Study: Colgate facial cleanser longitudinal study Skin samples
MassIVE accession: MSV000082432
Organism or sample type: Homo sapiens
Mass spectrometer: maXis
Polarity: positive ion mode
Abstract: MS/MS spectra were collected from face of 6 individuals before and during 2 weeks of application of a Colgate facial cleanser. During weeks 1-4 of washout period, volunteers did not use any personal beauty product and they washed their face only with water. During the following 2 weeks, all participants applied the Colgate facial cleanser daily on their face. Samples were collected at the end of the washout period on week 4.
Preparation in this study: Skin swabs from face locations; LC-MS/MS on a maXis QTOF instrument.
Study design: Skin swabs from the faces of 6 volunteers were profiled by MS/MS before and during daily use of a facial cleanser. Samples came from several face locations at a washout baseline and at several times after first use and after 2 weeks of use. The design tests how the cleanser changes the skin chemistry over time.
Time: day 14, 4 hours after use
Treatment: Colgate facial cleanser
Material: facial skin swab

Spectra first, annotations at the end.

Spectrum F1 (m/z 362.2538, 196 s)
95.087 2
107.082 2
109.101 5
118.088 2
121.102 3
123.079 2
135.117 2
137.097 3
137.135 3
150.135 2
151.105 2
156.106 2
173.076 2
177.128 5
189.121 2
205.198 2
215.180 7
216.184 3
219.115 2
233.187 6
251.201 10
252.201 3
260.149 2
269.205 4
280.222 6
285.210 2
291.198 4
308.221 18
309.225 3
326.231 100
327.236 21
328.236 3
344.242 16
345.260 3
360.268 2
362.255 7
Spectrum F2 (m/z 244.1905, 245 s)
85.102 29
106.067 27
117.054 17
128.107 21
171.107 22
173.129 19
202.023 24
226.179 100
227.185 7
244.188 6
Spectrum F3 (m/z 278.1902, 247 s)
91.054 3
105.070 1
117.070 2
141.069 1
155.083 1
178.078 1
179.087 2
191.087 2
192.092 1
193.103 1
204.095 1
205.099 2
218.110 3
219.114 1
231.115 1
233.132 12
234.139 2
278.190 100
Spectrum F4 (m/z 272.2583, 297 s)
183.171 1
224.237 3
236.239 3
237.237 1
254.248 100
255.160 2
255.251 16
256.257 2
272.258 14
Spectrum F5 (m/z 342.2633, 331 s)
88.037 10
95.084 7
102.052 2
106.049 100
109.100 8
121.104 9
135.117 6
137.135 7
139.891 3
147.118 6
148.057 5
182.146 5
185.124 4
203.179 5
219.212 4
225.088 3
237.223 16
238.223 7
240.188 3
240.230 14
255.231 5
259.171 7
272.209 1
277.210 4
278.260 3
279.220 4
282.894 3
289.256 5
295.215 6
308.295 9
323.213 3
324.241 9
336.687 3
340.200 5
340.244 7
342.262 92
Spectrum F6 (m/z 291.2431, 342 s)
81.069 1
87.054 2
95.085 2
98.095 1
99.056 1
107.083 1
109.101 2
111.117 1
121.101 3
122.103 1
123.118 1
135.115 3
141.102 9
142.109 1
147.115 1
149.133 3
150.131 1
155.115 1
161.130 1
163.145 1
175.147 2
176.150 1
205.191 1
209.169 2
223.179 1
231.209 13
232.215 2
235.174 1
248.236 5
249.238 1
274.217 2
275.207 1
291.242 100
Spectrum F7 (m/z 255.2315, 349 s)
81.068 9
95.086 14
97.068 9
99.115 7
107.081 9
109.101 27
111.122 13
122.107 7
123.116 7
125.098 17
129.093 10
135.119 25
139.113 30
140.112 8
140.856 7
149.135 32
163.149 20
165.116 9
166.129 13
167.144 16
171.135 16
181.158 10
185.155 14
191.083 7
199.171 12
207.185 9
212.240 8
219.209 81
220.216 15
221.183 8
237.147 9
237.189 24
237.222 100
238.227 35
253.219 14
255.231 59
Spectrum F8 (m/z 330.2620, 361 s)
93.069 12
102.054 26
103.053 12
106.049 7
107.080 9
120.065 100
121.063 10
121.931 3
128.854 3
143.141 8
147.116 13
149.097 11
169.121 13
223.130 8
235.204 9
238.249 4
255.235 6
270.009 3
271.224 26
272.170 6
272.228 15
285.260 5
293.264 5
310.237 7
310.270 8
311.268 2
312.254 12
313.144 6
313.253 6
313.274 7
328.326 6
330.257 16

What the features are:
F1 (362.2538): Ion C18H36NO6+, likely [M+H]+ of C18H35NO6; structure open. Class: Carboxylic acids and derivatives.
Assigned peaks: 109.101 = C8H13+; 177.128 = C12H17O+; 215.180 = C16H23+; 251.201 = C16H27O2+; 308.221 = C18H30NO3+ (3 H2O lost); 326.231 = C18H32NO4+ (2 H2O lost); 344.242 = C18H34NO5+ (H2O lost); 362.255 = precursor
Possible structures for C18H35NO6 [M+H]+ (probability): O=C(O)CNC(=O)CCCCCCCC(O)C(O)CCCCCCO (in silico): 17%; not listed: 83%
F2 (244.1905): Ion formula C13H26NO3+; adduct and structure open.
Assigned peaks: 85.102 = C6H13+; 117.054 = C5H9O3+; 128.107 = C7H14NO+; 226.179 = C13H24NO2+ (H2O lost)
F3 (278.1902): Ion formula C20H24N+; adduct and structure open. Class: Dibenzocycloheptenes.
Assigned peaks: 91.054 = C7H7+; 105.070 = C8H9+; 117.070 = C9H9+; 141.069 = C11H9+; 179.087 = C14H11+ (C6H13N lost); 191.087 = C15H11+ (C5H13N lost); 233.132 = C18H17+ (C2H7N lost); 278.190 = precursor
F4 (272.2583): Ion formula C16H34NO2+; adduct and structure open.
Assigned peaks: 254.248 = C16H32NO+ (H2O lost); 272.258 = precursor
F5 (342.2633): Ion formula C19H36NO4+; adduct and structure open. Class: Carboxylic acids and derivatives.
Assigned peaks: 95.084 = C7H11+; 106.049 = C3H8NO3+; 109.100 = C8H13+; 135.117 = C10H15+; 147.118 = C11H15+; 255.231 = C16H31O2+ (C3H5NO2 lost); 342.262 = precursor
F6 (291.2431): Ion C18H31N2O+, likely [M+H]+ of C18H30N2O; structure open.
Assigned peaks: 81.069 = C6H9+; 87.054 = C3H7N2O+; 95.085 = C7H11+; 98.095 = C6H12N+; 99.056 = C4H7N2O+; 109.101 = C8H13+; 111.117 = C8H15+; 121.101 = C9H13+; 123.118 = C9H15+; 141.102 = C7H13N2O+; 149.133 = C11H17+; 175.147 = C13H19+; 223.179 = C13H23N2O+ (C5H8 lost); 231.209 = C17H27+ (CH4N2O lost); 248.236 = C17H30N+ (HNCO lost); 274.217 = C18H28NO+ (NH3 lost); 291.242 = precursor
F7 (255.2315): Ion formula C16H31O2+; adduct and structure open.
Assigned peaks: 95.086 = C7H11+; 109.101 = C8H13+; 123.116 = C9H15+; 139.113 = C9H15O+; 167.144 = C11H19O+ (C5H12O lost); 181.158 = C12H21O+ (C4H10O lost); 185.155 = C11H21O2+ (C5H10 lost); 219.209 = C16H27+ (2 H2O lost); 237.222 = C16H29O+ (H2O lost); 255.231 = precursor
F8 (330.2620): Ion C18H36NO4+, likely [M+H]+ of C18H35NO4; structure open.
Assigned peaks: 93.069 = C7H9+; 102.054 = C4H8NO2+; 103.053 = C8H7+; 106.049 = C3H8NO3+; 120.065 = C4H10NO3+; 147.116 = C11H15+; 149.097 = C10H13O+; 312.254 = C18H34NO3+ (H2O lost)
Possible structures for C18H35NO4 [M+H]+ (probability): Thr-C14:0, CCCCCCCCCCCCCC(=O)NC(C(=O)O)C(C)O: 20%; not listed: 80%
